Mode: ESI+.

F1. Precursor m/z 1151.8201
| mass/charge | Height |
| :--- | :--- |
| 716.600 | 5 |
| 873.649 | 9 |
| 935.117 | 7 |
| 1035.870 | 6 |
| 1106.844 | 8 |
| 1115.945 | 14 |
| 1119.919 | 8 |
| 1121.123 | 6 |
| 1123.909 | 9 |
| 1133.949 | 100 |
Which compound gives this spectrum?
No confident match or formula. RT = 906 s

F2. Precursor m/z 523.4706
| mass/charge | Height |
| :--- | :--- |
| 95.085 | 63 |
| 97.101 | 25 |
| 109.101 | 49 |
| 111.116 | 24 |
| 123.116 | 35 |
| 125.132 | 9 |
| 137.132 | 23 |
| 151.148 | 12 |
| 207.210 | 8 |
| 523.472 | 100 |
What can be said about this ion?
Ion formula C33H63O4+; adduct and structure open. Class: Glycerolipids. RT = 881 s.
Peak formulas, by exact mass: 95.085 = C7H11+ | 97.101 = C7H13+ | 109.101 = C8H13+ | 111.116 = C8H15+ | 123.116 = C9H15+ | 125.132 = C9H17+ | 137.132 = C10H17+ | 151.148 = C11H19+ | 207.210 = C15H27+ | 523.472 = C33H63O4+ precursor

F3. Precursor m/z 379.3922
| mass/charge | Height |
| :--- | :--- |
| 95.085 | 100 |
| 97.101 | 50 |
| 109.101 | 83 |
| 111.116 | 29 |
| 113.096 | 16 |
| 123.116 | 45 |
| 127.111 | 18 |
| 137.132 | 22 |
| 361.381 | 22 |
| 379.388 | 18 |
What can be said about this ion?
Ion formula C26H51O+; adduct and structure open. RT = 928 s.
Peak formulas, by exact mass: 95.085 = C7H11+ | 97.101 = C7H13+ | 109.101 = C8H13+ | 111.116 = C8H15+ | 113.096 = C7H13O+ | 123.116 = C9H15+ | 127.111 = C8H15O+ | 137.132 = C10H17+ | 361.381 = C26H49+ | 379.388 = C26H51O+ precursor

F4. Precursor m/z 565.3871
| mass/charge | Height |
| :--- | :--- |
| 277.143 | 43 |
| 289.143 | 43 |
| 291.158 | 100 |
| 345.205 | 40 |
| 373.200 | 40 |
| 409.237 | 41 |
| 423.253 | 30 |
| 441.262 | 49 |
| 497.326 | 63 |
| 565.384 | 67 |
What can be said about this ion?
Ion formula C36H53O5+; adduct and structure open. Class: Prenol lipids. RT = 856 s.
Peak formulas, by exact mass: 277.143 = C16H21O4+ | 289.143 = C17H21O4+ | 291.158 = C17H23O4+ | 345.205 = C21H29O4+ | 373.200 = C22H29O5+ | 409.237 = C26H33O4+ | 423.253 = C27H35O4+ | 441.262 = C27H37O5+ | 497.326 = C31H45O5+ | 565.384 = C36H53O5+ precursor

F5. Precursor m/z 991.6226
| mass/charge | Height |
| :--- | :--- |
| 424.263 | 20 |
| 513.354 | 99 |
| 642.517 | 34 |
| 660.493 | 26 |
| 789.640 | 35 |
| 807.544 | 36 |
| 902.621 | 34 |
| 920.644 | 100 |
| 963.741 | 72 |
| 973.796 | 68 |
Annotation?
Unassigned. RT = 857 s

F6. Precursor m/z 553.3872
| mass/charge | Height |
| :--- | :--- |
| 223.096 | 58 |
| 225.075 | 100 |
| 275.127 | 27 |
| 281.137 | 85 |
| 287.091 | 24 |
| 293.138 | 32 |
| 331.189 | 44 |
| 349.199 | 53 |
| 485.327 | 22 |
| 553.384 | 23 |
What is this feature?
Ion C35H53O5+, likely [M+H]+ of C35H52O5; structure open. Class: Prenol lipids. RT = 925 s.
Peak formulas, by exact mass: 223.096 = C12H15O4+ | 225.075 = C11H13O5+ | 275.127 = C16H19O4+ | 281.137 = C15H21O5+ | 287.091 = C16H15O5+ | 293.138 = C16H21O5+ | 331.189 = C20H27O4+ | 349.199 = C20H29O5+ | 553.384 = C35H53O5+ precursor

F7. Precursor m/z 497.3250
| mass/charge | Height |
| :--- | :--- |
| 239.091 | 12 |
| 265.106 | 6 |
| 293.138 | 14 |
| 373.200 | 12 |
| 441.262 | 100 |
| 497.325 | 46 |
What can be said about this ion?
Precursor ion composition C31H45O5+; no structure assigned. RT = 871 s.
Peak formulas, by exact mass: 239.091 = C12H15O5+ | 265.106 = C14H17O5+ | 293.138 = C16H21O5+ | 373.200 = C22H29O5+ | 441.262 = C27H37O5+ | 497.325 = C31H45O5+ precursor

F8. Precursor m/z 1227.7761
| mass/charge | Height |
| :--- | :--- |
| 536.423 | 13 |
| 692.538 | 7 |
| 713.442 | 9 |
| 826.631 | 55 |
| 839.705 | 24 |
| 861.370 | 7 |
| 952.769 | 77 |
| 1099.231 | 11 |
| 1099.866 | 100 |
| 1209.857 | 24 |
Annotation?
Not annotated. RT = 898 s

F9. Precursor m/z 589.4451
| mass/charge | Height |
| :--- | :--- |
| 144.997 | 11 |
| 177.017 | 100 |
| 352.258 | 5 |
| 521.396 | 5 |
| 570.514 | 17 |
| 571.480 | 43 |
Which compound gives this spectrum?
Not annotated. RT = 861 s

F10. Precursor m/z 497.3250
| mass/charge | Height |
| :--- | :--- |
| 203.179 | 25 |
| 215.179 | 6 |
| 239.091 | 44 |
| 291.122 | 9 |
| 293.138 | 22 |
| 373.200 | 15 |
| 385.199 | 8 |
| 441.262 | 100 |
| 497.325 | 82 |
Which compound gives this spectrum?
The ion is best explained as C31H45O5+. RT = 892 s.
Peak formulas, by exact mass: 203.179 = C15H23+ | 215.179 = C16H23+ | 239.091 = C12H15O5+ | 291.122 = C16H19O5+ | 293.138 = C16H21O5+ | 373.200 = C22H29O5+ | 385.199 = C23H29O5+ | 441.262 = C27H37O5+ | 497.325 = C31H45O5+ precursor

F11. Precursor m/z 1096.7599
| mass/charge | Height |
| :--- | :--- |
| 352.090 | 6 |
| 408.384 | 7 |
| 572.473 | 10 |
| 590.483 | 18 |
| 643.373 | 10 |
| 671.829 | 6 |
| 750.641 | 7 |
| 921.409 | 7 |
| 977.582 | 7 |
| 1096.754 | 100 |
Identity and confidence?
No confident match or formula. RT = 898 s

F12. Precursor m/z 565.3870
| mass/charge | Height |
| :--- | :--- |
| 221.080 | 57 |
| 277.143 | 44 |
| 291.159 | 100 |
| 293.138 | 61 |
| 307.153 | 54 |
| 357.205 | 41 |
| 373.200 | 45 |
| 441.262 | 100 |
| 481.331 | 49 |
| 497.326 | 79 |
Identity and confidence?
Ion formula C36H53O5+; adduct and structure open. Class: Prenol lipids. RT = 866 s.
Peak formulas, by exact mass: 221.080 = C12H13O4+ | 277.143 = C16H21O4+ | 291.159 = C17H23O4+ | 293.138 = C16H21O5+ | 307.153 = C17H23O5+ | 357.205 = C22H29O4+ | 373.200 = C22H29O5+ | 441.262 = C27H37O5+ | 481.331 = C31H45O4+ | 497.326 = C31H45O5+

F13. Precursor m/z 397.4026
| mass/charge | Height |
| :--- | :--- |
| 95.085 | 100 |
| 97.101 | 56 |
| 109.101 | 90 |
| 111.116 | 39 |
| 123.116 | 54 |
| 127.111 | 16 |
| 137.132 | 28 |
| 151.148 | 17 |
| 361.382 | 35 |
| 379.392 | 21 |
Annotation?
Ion C26H53O2+, likely [M+H]+ of C26H52O2; structure open. Class: Fatty Acyls. RT = 925 s.
Peak formulas, by exact mass: 95.085 = C7H11+ | 97.101 = C7H13+ | 109.101 = C8H13+ | 111.116 = C8H15+ | 123.116 = C9H15+ | 127.111 = C8H15O+ | 137.132 = C10H17+ | 151.148 = C11H19+ | 361.382 = C26H49+ | 379.392 = C26H51O+

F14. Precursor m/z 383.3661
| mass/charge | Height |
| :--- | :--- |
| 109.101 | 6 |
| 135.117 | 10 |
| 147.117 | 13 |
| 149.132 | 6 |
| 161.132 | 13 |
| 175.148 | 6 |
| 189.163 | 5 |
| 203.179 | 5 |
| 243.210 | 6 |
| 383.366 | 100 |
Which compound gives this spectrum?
Ion formula C28H47+; adduct and structure open. Class: Steroids and steroid derivatives. RT = 894 s.
Peak formulas, by exact mass: 109.101 = C8H13+ | 135.117 = C10H15+ | 147.117 = C11H15+ | 149.132 = C11H17+ | 161.132 = C12H17+ | 175.148 = C13H19+ | 189.163 = C14H21+ | 203.179 = C15H23+ | 243.210 = C18H27+ | 383.366 = C28H47+ precursor

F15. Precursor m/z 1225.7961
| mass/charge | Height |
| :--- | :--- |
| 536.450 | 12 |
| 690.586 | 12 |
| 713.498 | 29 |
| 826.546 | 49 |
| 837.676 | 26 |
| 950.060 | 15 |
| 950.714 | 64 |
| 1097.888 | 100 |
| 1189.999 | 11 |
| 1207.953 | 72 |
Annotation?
No confident match or formula. RT = 875 s

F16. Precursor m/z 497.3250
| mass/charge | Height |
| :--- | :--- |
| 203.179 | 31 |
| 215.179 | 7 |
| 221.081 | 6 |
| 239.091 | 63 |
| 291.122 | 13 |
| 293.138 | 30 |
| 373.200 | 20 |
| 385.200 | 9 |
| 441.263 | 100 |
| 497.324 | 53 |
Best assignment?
The ion is best explained as C31H45O5+. RT = 902 s.
Peak formulas, by exact mass: 203.179 = C15H23+ | 215.179 = C16H23+ | 221.081 = C12H13O4+ | 239.091 = C12H15O5+ | 291.122 = C16H19O5+ | 293.138 = C16H21O5+ | 373.200 = C22H29O5+ | 385.200 = C23H29O5+ | 441.263 = C27H37O5+ | 497.324 = C31H45O5+ precursor

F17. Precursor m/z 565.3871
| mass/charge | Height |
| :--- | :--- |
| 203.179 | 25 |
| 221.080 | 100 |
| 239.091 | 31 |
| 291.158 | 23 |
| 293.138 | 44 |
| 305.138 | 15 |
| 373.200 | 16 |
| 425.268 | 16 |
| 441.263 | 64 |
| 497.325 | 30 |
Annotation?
Best ion formula, uncertain: C36H53O5+. RT = 905 s.
Peak formulas, by exact mass: 203.179 = C15H23+ | 221.080 = C12H13O4+ | 239.091 = C12H15O5+ | 291.158 = C17H23O4+ | 293.138 = C16H21O5+ | 305.138 = C17H21O5+ | 373.200 = C22H29O5+ | 425.268 = C27H37O4+ | 441.263 = C27H37O5+ | 497.325 = C31H45O5+

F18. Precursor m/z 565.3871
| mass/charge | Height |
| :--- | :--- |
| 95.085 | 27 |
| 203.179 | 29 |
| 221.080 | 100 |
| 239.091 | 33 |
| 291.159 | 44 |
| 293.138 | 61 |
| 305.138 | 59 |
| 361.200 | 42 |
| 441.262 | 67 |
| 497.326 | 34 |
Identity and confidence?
Best ion formula, uncertain: C36H53O5+. RT = 915 s.
Peak formulas, by exact mass: 95.085 = C7H11+ | 203.179 = C15H23+ | 221.080 = C12H13O4+ | 239.091 = C12H15O5+ | 291.159 = C17H23O4+ | 293.138 = C16H21O5+ | 305.138 = C17H21O5+ | 361.200 = C21H29O5+ | 441.262 = C27H37O5+ | 497.326 = C31H45O5+

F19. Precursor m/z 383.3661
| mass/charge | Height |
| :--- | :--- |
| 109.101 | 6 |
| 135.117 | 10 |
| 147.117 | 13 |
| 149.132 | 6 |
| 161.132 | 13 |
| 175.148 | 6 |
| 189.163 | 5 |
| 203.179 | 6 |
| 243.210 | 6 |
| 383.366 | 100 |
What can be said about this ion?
Ion formula C28H47+; adduct and structure open. Class: Steroids and steroid derivatives. RT = 906 s.
Peak formulas, by exact mass: 109.101 = C8H13+ | 135.117 = C10H15+ | 147.117 = C11H15+ | 149.132 = C11H17+ | 161.132 = C12H17+ | 175.148 = C13H19+ | 189.163 = C14H21+ | 203.179 = C15H23+ | 243.210 = C18H27+ | 383.366 = C28H47+ precursor

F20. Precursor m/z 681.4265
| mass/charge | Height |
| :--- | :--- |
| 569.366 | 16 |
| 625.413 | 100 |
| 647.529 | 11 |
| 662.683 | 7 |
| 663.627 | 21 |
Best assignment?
No confident match or formula. RT = 930 s

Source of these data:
Source given for the study: soil microbial community
Acquired on: LTQ Orbitrap Velos Pro
Method: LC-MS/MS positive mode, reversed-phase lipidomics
Material: arid grassland soil
Time: 20 min after wet-up
Treatment: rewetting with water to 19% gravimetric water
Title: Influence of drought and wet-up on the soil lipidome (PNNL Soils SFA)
Tags: soil lipidomics, drought, wet-up
